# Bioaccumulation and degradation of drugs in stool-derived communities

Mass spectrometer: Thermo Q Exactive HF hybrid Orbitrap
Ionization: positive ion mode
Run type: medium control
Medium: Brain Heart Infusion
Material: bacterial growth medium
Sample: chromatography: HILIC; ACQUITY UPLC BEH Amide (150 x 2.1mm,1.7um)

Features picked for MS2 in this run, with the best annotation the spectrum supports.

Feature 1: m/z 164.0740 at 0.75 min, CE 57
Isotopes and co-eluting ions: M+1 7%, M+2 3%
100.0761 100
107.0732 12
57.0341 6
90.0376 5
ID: Ion formula C6H14NO2S+; adduct and structure open. Estimated probability 0.99.
Assigned peaks: 100.0761: C5H10NO+; 90.0376: C3H8NS+; 57.0341: C3H5O+

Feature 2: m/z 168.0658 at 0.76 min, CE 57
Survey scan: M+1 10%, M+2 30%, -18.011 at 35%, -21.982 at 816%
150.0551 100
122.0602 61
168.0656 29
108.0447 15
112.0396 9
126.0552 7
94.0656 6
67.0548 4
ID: Likely formula C8H9NO3 ([M+H]+, ion C8H10NO3+). Estimated probability 0.98.
Assigned peaks: 168.0656: C8H10NO3+ (precursor); 150.0551: C8H8NO2+; 126.0552: C6H8NO2+; 122.0602: C7H8NO+; 112.0396: C5H6NO2+; 108.0447: C6H6NO+; 94.0656: C6H8N+; 67.0548: C5H7+
Chance of each structure for C8H9NO3 [M+H]+: Pyridoxal, Cc1ncc(CO)c(C=O)c1O 0.32; 3-(5-hydroxy-2-pyridinyl)propanoic acid, O=C(O)CCc1ccc(O)cn1 0.06; 3-(3-hydroxy-2-pyridinyl)propanoic acid, O=C(O)CCc1ncccc1O 0.06; other 0.56

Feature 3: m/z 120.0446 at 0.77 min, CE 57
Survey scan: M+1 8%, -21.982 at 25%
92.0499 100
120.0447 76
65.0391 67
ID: Ion formula C7H6NO+; adduct and structure open. May be an in-source fragment. Estimated probability 1.00.
Assigned peaks: 120.0447: C7H6NO+ (precursor); 92.0499: C6H6N+; 65.0391: C5H5+

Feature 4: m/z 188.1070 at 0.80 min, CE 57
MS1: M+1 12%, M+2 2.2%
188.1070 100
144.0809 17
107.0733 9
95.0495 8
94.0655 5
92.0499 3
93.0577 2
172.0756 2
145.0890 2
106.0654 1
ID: Ion formula C12H14NO+; adduct and structure open. Class: Pyridines and derivatives. Estimated probability 0.95.
Assigned peaks: 188.1070: C12H14NO+ (precursor); 172.0756: C11H10NO+; 144.0809: C10H10N+; 107.0733: C7H9N+•; 106.0654: C7H8N+; 95.0495: C6H7O+; 94.0655: C6H8N+; 93.0577: C6H7N+•; 92.0499: C6H6N+

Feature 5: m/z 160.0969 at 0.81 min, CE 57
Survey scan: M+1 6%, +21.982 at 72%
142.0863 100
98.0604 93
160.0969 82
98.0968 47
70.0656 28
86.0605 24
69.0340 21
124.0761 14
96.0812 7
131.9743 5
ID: Ion formula C7H14NO3+; adduct and structure open. Estimated probability 1.00.
Assigned peaks: 160.0969: C7H14NO3+ (precursor); 142.0863: C7H12NO2+; 124.0761: C7H10NO+; 98.0968: C6H12N+; 98.0604: C5H8NO+; 96.0812: C6H10N+; 86.0605: C4H8NO+; 70.0656: C4H8N+; 69.0340: C4H5O+

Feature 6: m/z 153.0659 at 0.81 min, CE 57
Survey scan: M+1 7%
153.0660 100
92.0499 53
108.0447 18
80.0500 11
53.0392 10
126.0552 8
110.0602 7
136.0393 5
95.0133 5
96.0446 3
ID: Level 3: C7H8N2O2 | [M+H]+ | Cn1ccc(=O)c(C(=N)O)c1 or isomer.
Assigned peaks: 153.0660: C7H9N2O2+ (precursor); 136.0393: C7H6NO2+; 108.0447: C6H6NO+; 95.0133: C5H3O2+; 92.0499: C6H6N+; 80.0500: C5H6N+; 53.0392: C4H5+

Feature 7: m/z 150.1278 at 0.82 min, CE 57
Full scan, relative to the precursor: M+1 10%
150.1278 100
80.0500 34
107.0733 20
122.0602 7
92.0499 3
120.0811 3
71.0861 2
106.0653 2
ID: Ion formula C10H16N+; adduct and structure open. Estimated probability 0.99.
Assigned peaks: 150.1278: C10H16N+ (precursor); 120.0811: C8H10N+; 107.0733: C7H9N+•; 106.0653: C7H8N+; 92.0499: C6H6N+; 80.0500: C5H6N+; 71.0861: C5H11+

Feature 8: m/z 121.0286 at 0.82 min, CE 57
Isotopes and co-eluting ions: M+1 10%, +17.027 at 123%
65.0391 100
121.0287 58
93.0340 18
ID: Ion formula C7H5O2+; adduct and structure open. Estimated probability 0.97.
Assigned peaks: 121.0287: C7H5O2+ (precursor); 93.0340: C6H5O+; 65.0391: C5H5+
